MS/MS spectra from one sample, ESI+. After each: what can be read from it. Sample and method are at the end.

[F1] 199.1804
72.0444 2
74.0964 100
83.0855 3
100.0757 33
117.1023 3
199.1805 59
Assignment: Likely formula C11H22N2O ([M+H]+, ion C11H23N2O+). Class: Organic carbonic acids and derivatives. RT 8.0 min.
Structure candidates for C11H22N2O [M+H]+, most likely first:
- 3-cyclohexyl-1,1-diethylurea, CCN(CC)C(=O)NC1CCCCC1, p=20%
- not listed, p=80%
Peak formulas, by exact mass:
- m/z 74.0964 C4H12N+
- m/z 100.0757 C5H10NO+ loss of C6H13N
- m/z 199.1805 precursor

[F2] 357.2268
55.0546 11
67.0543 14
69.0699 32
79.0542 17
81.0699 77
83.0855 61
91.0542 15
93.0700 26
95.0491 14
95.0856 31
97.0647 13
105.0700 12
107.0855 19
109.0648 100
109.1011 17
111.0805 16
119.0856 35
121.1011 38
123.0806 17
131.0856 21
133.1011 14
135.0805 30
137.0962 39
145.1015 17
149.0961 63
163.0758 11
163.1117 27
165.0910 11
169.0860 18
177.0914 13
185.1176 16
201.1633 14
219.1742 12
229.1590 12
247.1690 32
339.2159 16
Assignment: Likely formula C19H32O6 ([M+H]+, ion C19H33O6+). RT 8.1 min.
Peak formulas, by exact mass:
- m/z 55.0546 C4H7+
- m/z 67.0543 C5H7+
- m/z 69.0699 C5H9+
- m/z 79.0542 C6H7+
- m/z 81.0699 C6H9+
- m/z 83.0855 C6H11+
- m/z 91.0542 C7H7+
- m/z 93.0700 C7H9+
- m/z 95.0491 C6H7O+
- m/z 95.0856 C7H11+
- m/z 97.0647 C6H9O+
- m/z 105.0700 C8H9+
- m/z 107.0855 C8H11+
- m/z 109.0648 C7H9O+
- m/z 109.1011 C8H13+
- m/z 111.0805 C7H11O+
- m/z 119.0856 C9H11+
- m/z 121.1011 C9H13+
- m/z 123.0806 C8H11O+
- m/z 131.0856 C10H11+
- m/z 133.1011 C10H13+
- m/z 135.0805 C9H11O+
- m/z 137.0962 C9H13O+
- m/z 145.1015 C11H13+
- m/z 149.0961 C10H13O+
- m/z 163.0758 C10H11O2+
- m/z 163.1117 C11H15O+
- m/z 165.0910 C10H13O2+
- m/z 169.0860 C9H13O3+
- m/z 177.0914 C11H13O2+
- m/z 185.1176 C10H17O3+
- m/z 219.1742 C15H23O+
- m/z 229.1590 C16H21O+
- m/z 247.1690 C16H23O2+
- m/z 339.2159 C19H31O5+ loss of H2O

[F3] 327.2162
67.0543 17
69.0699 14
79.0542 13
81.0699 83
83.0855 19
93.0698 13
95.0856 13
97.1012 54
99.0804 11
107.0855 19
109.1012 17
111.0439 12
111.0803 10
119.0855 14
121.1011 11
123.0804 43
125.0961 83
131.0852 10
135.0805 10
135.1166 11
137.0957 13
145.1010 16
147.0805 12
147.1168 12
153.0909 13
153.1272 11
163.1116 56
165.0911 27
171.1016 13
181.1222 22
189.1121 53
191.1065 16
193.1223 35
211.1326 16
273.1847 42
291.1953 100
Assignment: Likely formula C18H30O5 ([M+H]+, ion C18H31O5+). RT 8.1 min.
Peak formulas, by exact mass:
- m/z 67.0543 C5H7+
- m/z 69.0699 C5H9+
- m/z 79.0542 C6H7+
- m/z 81.0699 C6H9+
- m/z 83.0855 C6H11+
- m/z 93.0698 C7H9+
- m/z 95.0856 C7H11+
- m/z 97.1012 C7H13+
- m/z 99.0804 C6H11O+
- m/z 107.0855 C8H11+
- m/z 109.1012 C8H13+
- m/z 111.0439 C6H7O2+
- m/z 111.0803 C7H11O+
- m/z 119.0855 C9H11+
- m/z 121.1011 C9H13+
- m/z 123.0804 C8H11O+
- m/z 125.0961 C8H13O+
- m/z 131.0852 C10H11+
- m/z 135.0805 C9H11O+
- m/z 135.1166 C10H15+
- m/z 137.0957 C9H13O+
- m/z 145.1010 C11H13+
- m/z 147.0805 C10H11O+
- m/z 147.1168 C11H15+
- m/z 153.0909 C9H13O2+
- m/z 153.1272 C10H17O+
- m/z 163.1116 C11H15O+
- m/z 165.0911 C10H13O2+
- m/z 171.1016 C9H15O3+
- m/z 181.1222 C11H17O2+
- m/z 189.1121 C9H17O4+
- m/z 193.1223 C12H17O2+
- m/z 211.1326 C12H19O3+
- m/z 273.1847 C18H25O2+ loss of 3 H2O
- m/z 291.1953 C18H27O3+ loss of 2 H2O

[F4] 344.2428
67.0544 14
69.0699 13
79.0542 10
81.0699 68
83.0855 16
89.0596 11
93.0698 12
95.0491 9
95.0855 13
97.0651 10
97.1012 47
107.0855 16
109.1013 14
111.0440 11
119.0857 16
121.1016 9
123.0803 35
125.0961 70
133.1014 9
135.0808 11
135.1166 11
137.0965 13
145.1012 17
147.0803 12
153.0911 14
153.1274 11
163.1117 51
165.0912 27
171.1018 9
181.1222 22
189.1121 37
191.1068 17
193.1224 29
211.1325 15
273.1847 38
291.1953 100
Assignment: Likely formula C18H30O5 ([M+NH4]+, ion C18H34NO5+). RT 8.1 min.
Peak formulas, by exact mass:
- m/z 67.0544 C5H7+
- m/z 69.0699 C5H9+
- m/z 79.0542 C6H7+
- m/z 81.0699 C6H9+
- m/z 83.0855 C6H11+
- m/z 93.0698 C7H9+
- m/z 95.0491 C6H7O+
- m/z 95.0855 C7H11+
- m/z 97.0651 C6H9O+
- m/z 97.1012 C7H13+
- m/z 107.0855 C8H11+
- m/z 109.1013 C8H13+
- m/z 111.0440 C6H7O2+
- m/z 119.0857 C9H11+
- m/z 121.1016 C9H13+
- m/z 123.0803 C8H11O+
- m/z 125.0961 C8H13O+
- m/z 133.1014 C10H13+
- m/z 135.0808 C9H11O+
- m/z 135.1166 C10H15+
- m/z 137.0965 C9H13O+
- m/z 145.1012 C11H13+
- m/z 147.0803 C10H11O+
- m/z 153.0911 C9H13O2+
- m/z 153.1274 C10H17O+
- m/z 163.1117 C11H15O+
- m/z 165.0912 C10H13O2+
- m/z 171.1018 C9H15O3+
- m/z 181.1222 C11H17O2+
- m/z 189.1121 C9H17O4+
- m/z 211.1325 C12H19O3+
- m/z 273.1847 C18H25O2+ loss of H9NO3
- m/z 291.1953 C18H27O3+ loss of 2 H2O + NH3

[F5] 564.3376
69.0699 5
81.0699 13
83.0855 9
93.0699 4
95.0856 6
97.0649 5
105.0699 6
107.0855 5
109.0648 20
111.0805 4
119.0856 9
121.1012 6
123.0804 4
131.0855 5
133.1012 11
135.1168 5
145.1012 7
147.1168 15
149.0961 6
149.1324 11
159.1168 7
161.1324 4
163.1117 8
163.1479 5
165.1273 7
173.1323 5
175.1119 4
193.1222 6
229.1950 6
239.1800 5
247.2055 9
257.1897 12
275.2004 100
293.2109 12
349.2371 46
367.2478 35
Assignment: Likely formula C27H46O11 ([M+NH4]+, ion C27H50NO11+). RT 8.1 min.
Peak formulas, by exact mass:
- m/z 69.0699 C5H9+
- m/z 81.0699 C6H9+
- m/z 83.0855 C6H11+
- m/z 93.0699 C7H9+
- m/z 95.0856 C7H11+
- m/z 97.0649 C6H9O+
- m/z 105.0699 C8H9+
- m/z 107.0855 C8H11+
- m/z 109.0648 C7H9O+
- m/z 119.0856 C9H11+
- m/z 121.1012 C9H13+
- m/z 123.0804 C8H11O+
- m/z 131.0855 C10H11+
- m/z 133.1012 C10H13+
- m/z 135.1168 C10H15+
- m/z 145.1012 C11H13+
- m/z 147.1168 C11H15+
- m/z 149.0961 C10H13O+
- m/z 149.1324 C11H17+
- m/z 159.1168 C12H15+
- m/z 163.1117 C11H15O+
- m/z 163.1479 C12H19+
- m/z 165.1273 C11H17O+
- m/z 173.1323 C13H17+
- m/z 175.1119 C12H15O+
- m/z 193.1222 C12H17O2+
- m/z 229.1950 C17H25+
- m/z 239.1800 C18H23+
- m/z 247.2055 C17H27O+
- m/z 257.1897 C18H25O+
- m/z 275.2004 C18H27O2+
- m/z 293.2109 C18H29O3+
- m/z 367.2478 C21H35O5+

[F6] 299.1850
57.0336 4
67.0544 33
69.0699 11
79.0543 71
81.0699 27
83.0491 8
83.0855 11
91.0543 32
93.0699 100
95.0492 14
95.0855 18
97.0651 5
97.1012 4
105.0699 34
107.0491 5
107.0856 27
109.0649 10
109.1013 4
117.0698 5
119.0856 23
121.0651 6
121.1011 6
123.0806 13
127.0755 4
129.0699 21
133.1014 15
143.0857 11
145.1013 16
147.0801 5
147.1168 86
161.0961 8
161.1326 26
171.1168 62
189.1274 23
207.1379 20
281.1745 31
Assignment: Ion formula C16H27O5+; adduct and structure open. RT 8.1 min.
Peak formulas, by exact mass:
- m/z 57.0336 C3H5O+
- m/z 67.0544 C5H7+
- m/z 69.0699 C5H9+
- m/z 79.0543 C6H7+
- m/z 81.0699 C6H9+
- m/z 83.0491 C5H7O+
- m/z 83.0855 C6H11+
- m/z 91.0543 C7H7+
- m/z 93.0699 C7H9+
- m/z 95.0492 C6H7O+
- m/z 95.0855 C7H11+
- m/z 97.0651 C6H9O+
- m/z 97.1012 C7H13+
- m/z 105.0699 C8H9+
- m/z 107.0491 C7H7O+
- m/z 107.0856 C8H11+
- m/z 109.0649 C7H9O+
- m/z 109.1013 C8H13+
- m/z 117.0698 C9H9+
- m/z 119.0856 C9H11+
- m/z 121.0651 C8H9O+
- m/z 121.1011 C9H13+
- m/z 123.0806 C8H11O+
- m/z 127.0755 C7H11O2+
- m/z 129.0699 C10H9+
- m/z 133.1014 C10H13+
- m/z 143.0857 C11H11+
- m/z 145.1013 C11H13+
- m/z 147.0801 C10H11O+
- m/z 147.1168 C11H15+
- m/z 161.0961 C11H13O+
- m/z 161.1326 C12H17+
- m/z 171.1168 C13H15+
- m/z 189.1274 C13H17O+
- m/z 207.1379 C13H19O2+ loss of C3H8O3
- m/z 281.1745 C16H25O4+ loss of H2O

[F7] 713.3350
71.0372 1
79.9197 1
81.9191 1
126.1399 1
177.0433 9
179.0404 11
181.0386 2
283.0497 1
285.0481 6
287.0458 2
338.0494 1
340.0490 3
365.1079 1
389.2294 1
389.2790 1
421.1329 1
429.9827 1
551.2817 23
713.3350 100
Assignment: Likely formula C33H54O15 ([M+Na]+, ion C33H54NaO15+). Class: Fatty Acyls. This ion alone may not settle the call. RT 8.1 min.
Peak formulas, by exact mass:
- m/z 365.1079 C14H21O11+
- m/z 389.2294 C21H34NaO5+
- m/z 551.2817 C27H44NaO10+
- m/z 713.3350 precursor

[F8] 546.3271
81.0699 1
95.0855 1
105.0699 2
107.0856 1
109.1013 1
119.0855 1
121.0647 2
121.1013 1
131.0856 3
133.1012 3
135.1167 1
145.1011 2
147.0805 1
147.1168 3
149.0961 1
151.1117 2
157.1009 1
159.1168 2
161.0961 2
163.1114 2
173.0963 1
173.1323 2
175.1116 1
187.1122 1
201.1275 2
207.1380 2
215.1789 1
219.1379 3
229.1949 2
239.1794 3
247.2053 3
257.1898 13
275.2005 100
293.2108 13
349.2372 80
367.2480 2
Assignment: Likely formula C27H44O10 ([M+NH4]+, ion C27H48NO10+). Class: Fatty Acyls. RT 8.2 min.
Peak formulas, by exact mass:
- m/z 257.1898 C18H25O+
- m/z 275.2005 C18H27O2+
- m/z 293.2108 C18H29O3+
- m/z 349.2372 C21H33O4+

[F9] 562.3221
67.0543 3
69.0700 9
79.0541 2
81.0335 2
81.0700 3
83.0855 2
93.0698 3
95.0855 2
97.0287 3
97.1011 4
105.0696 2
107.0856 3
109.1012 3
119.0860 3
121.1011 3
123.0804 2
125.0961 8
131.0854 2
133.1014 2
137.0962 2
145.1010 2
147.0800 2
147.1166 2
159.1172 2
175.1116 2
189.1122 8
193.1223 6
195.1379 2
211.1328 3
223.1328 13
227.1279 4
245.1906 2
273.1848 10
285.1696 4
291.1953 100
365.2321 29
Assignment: Likely formula C27H44O11 ([M+NH4]+, ion C27H48NO11+). RT 8.4 min.
Peak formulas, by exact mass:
- m/z 69.0700 C5H9+
- m/z 125.0961 C8H13O+
- m/z 189.1122 C9H17O4+
- m/z 193.1223 C12H17O2+
- m/z 223.1328 C13H19O3+
- m/z 273.1848 C18H25O2+
- m/z 285.1696 C15H25O5+
- m/z 291.1953 C18H27O3+
- m/z 365.2321 C21H33O5+

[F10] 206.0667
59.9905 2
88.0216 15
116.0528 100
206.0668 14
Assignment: Likely formula C8H15NOS2 ([M+H]+, ion C8H16NOS2+). RT 8.4 min.
Structure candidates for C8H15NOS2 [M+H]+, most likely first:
- oxiran-2-ylmethyl N,N-diethylcarbamodithioate, CCN(CC)C(=S)SCC1CO1, p=17%
- 2-oxopropyl N,N-diethylcarbamodithioate, CCN(CC)C(=S)SCC(C)=O, p=9%
- not listed, p=74%
Peak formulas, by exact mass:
- m/z 88.0216 C3H6NS+
- m/z 116.0528 C5H10NS+ loss of C3H6OS
- m/z 206.0668 precursor

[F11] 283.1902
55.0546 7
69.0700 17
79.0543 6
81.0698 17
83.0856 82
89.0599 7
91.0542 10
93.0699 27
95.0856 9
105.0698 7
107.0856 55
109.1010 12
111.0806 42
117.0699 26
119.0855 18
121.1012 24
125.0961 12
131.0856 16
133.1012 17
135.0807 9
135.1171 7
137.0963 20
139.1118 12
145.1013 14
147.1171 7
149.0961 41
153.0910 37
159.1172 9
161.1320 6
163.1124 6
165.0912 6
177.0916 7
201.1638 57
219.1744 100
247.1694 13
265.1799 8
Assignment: Ion formula C16H27O4+; adduct and structure open. RT 8.4 min.
Peak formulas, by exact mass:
- m/z 55.0546 C4H7+
- m/z 69.0700 C5H9+
- m/z 79.0543 C6H7+
- m/z 81.0698 C6H9+
- m/z 83.0856 C6H11+
- m/z 91.0542 C7H7+
- m/z 93.0699 C7H9+
- m/z 95.0856 C7H11+
- m/z 105.0698 C8H9+
- m/z 107.0856 C8H11+
- m/z 109.1010 C8H13+
- m/z 111.0806 C7H11O+
- m/z 117.0699 C9H9+
- m/z 119.0855 C9H11+
- m/z 121.1012 C9H13+
- m/z 125.0961 C8H13O+
- m/z 131.0856 C10H11+
- m/z 133.1012 C10H13+
- m/z 135.0807 C9H11O+
- m/z 135.1171 C10H15+
- m/z 137.0963 C9H13O+
- m/z 139.1118 C9H15O+
- m/z 145.1013 C11H13+
- m/z 147.1171 C11H15+
- m/z 149.0961 C10H13O+
- m/z 153.0910 C9H13O2+
- m/z 161.1320 C12H17+
- m/z 163.1124 C11H15O+
- m/z 165.0912 C10H13O2+
- m/z 201.1638 C15H21+ loss of CH6O4
- m/z 219.1744 C15H23O+ loss of CH2O2 + H2O
- m/z 247.1694 C16H23O2+ loss of 2 H2O
- m/z 265.1799 C16H25O3+ loss of H2O

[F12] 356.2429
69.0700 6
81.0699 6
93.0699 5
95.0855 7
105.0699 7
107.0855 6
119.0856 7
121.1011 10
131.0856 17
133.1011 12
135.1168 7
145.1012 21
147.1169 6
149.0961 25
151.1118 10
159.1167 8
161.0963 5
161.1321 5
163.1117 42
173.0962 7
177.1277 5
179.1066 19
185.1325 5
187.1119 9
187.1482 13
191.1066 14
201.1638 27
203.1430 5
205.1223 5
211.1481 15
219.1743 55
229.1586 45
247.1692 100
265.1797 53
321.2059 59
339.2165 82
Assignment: Likely formula C19H30O5 ([M+NH4]+, ion C19H34NO5+). RT 8.5 min.
Structure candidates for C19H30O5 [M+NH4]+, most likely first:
- CCC=CCC1C(=O)C=CC1CCCCCC(=O)OCC(O)CO (in silico), p=13%
- not listed, p=87%
Peak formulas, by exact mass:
- m/z 69.0700 C5H9+
- m/z 81.0699 C6H9+
- m/z 93.0699 C7H9+
- m/z 95.0855 C7H11+
- m/z 105.0699 C8H9+
- m/z 107.0855 C8H11+
- m/z 119.0856 C9H11+
- m/z 121.1011 C9H13+
- m/z 131.0856 C10H11+
- m/z 133.1011 C10H13+
- m/z 135.1168 C10H15+
- m/z 145.1012 C11H13+
- m/z 147.1169 C11H15+
- m/z 149.0961 C10H13O+
- m/z 151.1118 C10H15O+
- m/z 159.1167 C12H15+
- m/z 161.0963 C11H13O+
- m/z 161.1321 C12H17+
- m/z 163.1117 C11H15O+
- m/z 173.0962 C12H13O+
- m/z 177.1277 C12H17O+
- m/z 179.1066 C11H15O2+
- m/z 185.1325 C14H17+
- m/z 187.1119 C13H15O+
- m/z 187.1482 C14H19+
- m/z 191.1066 C12H15O2+
- m/z 211.1481 C16H19+
- m/z 219.1743 C15H23O+
- m/z 229.1586 C16H21O+
- m/z 247.1692 C16H23O2+
- m/z 265.1797 C16H25O3+ loss of C3H9NO2
- m/z 321.2059 C19H29O4+ loss of H2O + NH3
- m/z 339.2165 C19H31O5+ loss of NH3

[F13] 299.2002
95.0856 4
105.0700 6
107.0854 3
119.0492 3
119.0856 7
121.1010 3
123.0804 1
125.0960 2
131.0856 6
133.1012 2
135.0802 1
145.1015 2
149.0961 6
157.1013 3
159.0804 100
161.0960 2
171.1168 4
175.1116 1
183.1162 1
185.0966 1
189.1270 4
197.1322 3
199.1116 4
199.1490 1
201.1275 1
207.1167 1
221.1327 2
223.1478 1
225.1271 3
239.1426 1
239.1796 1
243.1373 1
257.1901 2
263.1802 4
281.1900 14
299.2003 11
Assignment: Ion formula C20H27O2+; adduct and structure open. RT 8.5 min.
Peak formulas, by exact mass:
- m/z 95.0856 C7H11+
- m/z 105.0700 C8H9+
- m/z 119.0856 C9H11+
- m/z 131.0856 C10H11+
- m/z 149.0961 C10H13O+
- m/z 159.0804 C11H11O+
- m/z 281.1900 C20H25O+ loss of H2O
- m/z 299.2003 precursor

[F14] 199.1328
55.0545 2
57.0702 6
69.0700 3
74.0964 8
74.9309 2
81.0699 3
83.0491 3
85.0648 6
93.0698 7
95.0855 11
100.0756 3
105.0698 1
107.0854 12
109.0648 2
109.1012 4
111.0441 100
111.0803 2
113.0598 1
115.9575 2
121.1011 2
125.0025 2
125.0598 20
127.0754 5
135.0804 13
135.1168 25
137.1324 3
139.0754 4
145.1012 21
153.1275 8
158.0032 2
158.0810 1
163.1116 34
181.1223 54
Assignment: Ion formula C11H19O3+; adduct and structure open. RT 8.5 min.
Peak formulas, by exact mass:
- m/z 57.0702 C4H9+
- m/z 85.0648 C5H9O+
- m/z 93.0698 C7H9+
- m/z 95.0855 C7H11+
- m/z 107.0854 C8H11+ loss of C3H8O3
- m/z 109.1012 C8H13+ loss of C3H6O3
- m/z 111.0441 C6H7O2+ loss of C5H12O
- m/z 125.0598 C7H9O2+ loss of C4H10O
- m/z 127.0754 C7H11O2+ loss of C4H8O
- m/z 135.0804 C9H11O+ loss of C2H8O2
- m/z 135.1168 C10H15+ loss of CH2O2 + H2O
- m/z 139.0754 C8H11O2+ loss of C3H8O
- m/z 145.1012 C11H13+ loss of 3 H2O
- m/z 153.1275 C10H17O+ loss of CH2O2
- m/z 163.1116 C11H15O+ loss of 2 H2O
- m/z 181.1223 C11H17O2+ loss of H2O

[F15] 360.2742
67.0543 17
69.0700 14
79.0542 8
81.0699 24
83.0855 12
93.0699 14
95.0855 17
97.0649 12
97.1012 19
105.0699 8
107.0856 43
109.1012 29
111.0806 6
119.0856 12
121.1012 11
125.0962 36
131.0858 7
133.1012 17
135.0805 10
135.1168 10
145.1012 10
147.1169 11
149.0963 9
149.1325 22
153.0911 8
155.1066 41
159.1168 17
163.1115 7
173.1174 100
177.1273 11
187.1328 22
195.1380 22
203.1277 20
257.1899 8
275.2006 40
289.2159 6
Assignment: Ion formula C19H38NO5+; adduct and structure open. Class: Fatty Acyls. RT 8.7 min.
Peak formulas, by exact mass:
- m/z 67.0543 C5H7+
- m/z 69.0700 C5H9+
- m/z 79.0542 C6H7+
- m/z 81.0699 C6H9+
- m/z 83.0855 C6H11+
- m/z 93.0699 C7H9+
- m/z 95.0855 C7H11+
- m/z 97.0649 C6H9O+
- m/z 97.1012 C7H13+
- m/z 105.0699 C8H9+
- m/z 107.0856 C8H11+
- m/z 109.1012 C8H13+
- m/z 111.0806 C7H11O+
- m/z 119.0856 C9H11+
- m/z 121.1012 C9H13+
- m/z 125.0962 C8H13O+
- m/z 131.0858 C10H11+
- m/z 133.1012 C10H13+
- m/z 135.0805 C9H11O+
- m/z 135.1168 C10H15+
- m/z 145.1012 C11H13+
- m/z 147.1169 C11H15+
- m/z 149.0963 C10H13O+
- m/z 149.1325 C11H17+
- m/z 153.0911 C9H13O2+
- m/z 155.1066 C9H15O2+
- m/z 159.1168 C12H15+
- m/z 163.1115 C11H15O+
- m/z 173.1174 C9H17O3+
- m/z 177.1273 C12H17O+
- m/z 187.1328 C10H19O3+
- m/z 195.1380 C12H19O2+
- m/z 203.1277 C10H19O4+
- m/z 257.1899 C18H25O+
- m/z 275.2006 C18H27O2+ loss of CH11NO3
- m/z 289.2159 C19H29O2+ loss of H9NO3

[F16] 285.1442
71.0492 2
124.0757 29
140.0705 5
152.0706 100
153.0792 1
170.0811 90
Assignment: Ion formula probably C13H21N2O5+. RT 8.8 min.
Peak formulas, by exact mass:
- m/z 124.0757 C7H10NO+
- m/z 140.0705 C7H10NO2+
- m/z 152.0706 C8H10NO2+
- m/z 170.0811 C8H12NO3+

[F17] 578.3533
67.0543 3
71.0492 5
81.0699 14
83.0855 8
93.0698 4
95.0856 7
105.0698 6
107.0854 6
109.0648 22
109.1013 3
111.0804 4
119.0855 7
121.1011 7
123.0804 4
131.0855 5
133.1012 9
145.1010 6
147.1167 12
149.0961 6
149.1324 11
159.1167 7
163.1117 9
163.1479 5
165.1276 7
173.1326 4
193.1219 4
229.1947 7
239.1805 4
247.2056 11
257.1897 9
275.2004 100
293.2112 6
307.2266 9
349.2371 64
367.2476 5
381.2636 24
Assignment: Likely formula C28H48O11 ([M+NH4]+, ion C28H52NO11+). RT 8.9 min.
Peak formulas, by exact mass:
- m/z 71.0492 C4H7O+
- m/z 81.0699 C6H9+
- m/z 83.0855 C6H11+
- m/z 95.0856 C7H11+
- m/z 105.0698 C8H9+
- m/z 107.0854 C8H11+
- m/z 109.0648 C7H9O+
- m/z 111.0804 C7H11O+
- m/z 119.0855 C9H11+
- m/z 121.1011 C9H13+
- m/z 131.0855 C10H11+
- m/z 133.1012 C10H13+
- m/z 145.1010 C11H13+
- m/z 147.1167 C11H15+
- m/z 149.0961 C10H13O+
- m/z 149.1324 C11H17+
- m/z 159.1167 C12H15+
- m/z 163.1117 C11H15O+
- m/z 163.1479 C12H19+
- m/z 165.1276 C11H17O+
- m/z 173.1326 C13H17+
- m/z 229.1947 C17H25+
- m/z 247.2056 C17H27O+
- m/z 257.1897 C18H25O+
- m/z 275.2004 C18H27O2+
- m/z 293.2112 C18H29O3+
- m/z 307.2266 C19H31O3+
- m/z 367.2476 C21H35O5+
- m/z 381.2636 C22H37O5+

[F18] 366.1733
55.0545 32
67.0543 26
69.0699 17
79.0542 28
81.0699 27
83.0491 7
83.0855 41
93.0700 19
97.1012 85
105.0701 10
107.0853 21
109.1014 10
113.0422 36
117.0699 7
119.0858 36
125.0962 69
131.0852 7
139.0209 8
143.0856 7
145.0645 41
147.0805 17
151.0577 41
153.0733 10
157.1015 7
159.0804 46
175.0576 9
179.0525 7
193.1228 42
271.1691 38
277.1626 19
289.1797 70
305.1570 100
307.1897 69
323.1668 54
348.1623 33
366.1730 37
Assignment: Ion formula C19H28NO4S+; adduct and structure open. RT 8.9 min.
Peak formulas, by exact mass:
- m/z 55.0545 C4H7+
- m/z 67.0543 C5H7+
- m/z 69.0699 C5H9+
- m/z 79.0542 C6H7+
- m/z 81.0699 C6H9+
- m/z 83.0491 C5H7O+
- m/z 83.0855 C6H11+
- m/z 93.0700 C7H9+
- m/z 97.1012 C7H13+
- m/z 105.0701 C8H9+
- m/z 107.0853 C8H11+
- m/z 109.1014 C8H13+
- m/z 113.0422 C6H9S+
- m/z 117.0699 C9H9+
- m/z 119.0858 C9H11+
- m/z 125.0962 C8H13O+
- m/z 131.0852 C10H11+
- m/z 139.0209 C7H7OS+
- m/z 143.0856 C11H11+
- m/z 145.0645 C10H9O+
- m/z 147.0805 C10H11O+
- m/z 151.0577 C9H11S+
- m/z 153.0733 C9H13S+
- m/z 157.1015 C12H13+
- m/z 159.0804 C11H11O+
- m/z 175.0576 C11H11S+
- m/z 179.0525 C10H11OS+
- m/z 193.1228 C12H17O2+
- m/z 271.1691 C18H23O2+ loss of CH5NO2S
- m/z 277.1626 C17H25OS+ loss of C2H3NO3
- m/z 289.1797 C18H25O3+ loss of CH3NOS
- m/z 305.1570 C18H25O2S+ loss of CH3NO2
- m/z 307.1897 C18H27O4+ loss of CHNS
- m/z 323.1668 C18H27O3S+ loss of HNCO
- m/z 348.1623 C19H26NO3S+ loss of H2O
- m/z 366.1730 precursor

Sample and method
Source: Arabidopsis thaliana
Acquired on: Q Exactive
Sample: genotype: tt4-2 mutant expressing kava SPS1
Title: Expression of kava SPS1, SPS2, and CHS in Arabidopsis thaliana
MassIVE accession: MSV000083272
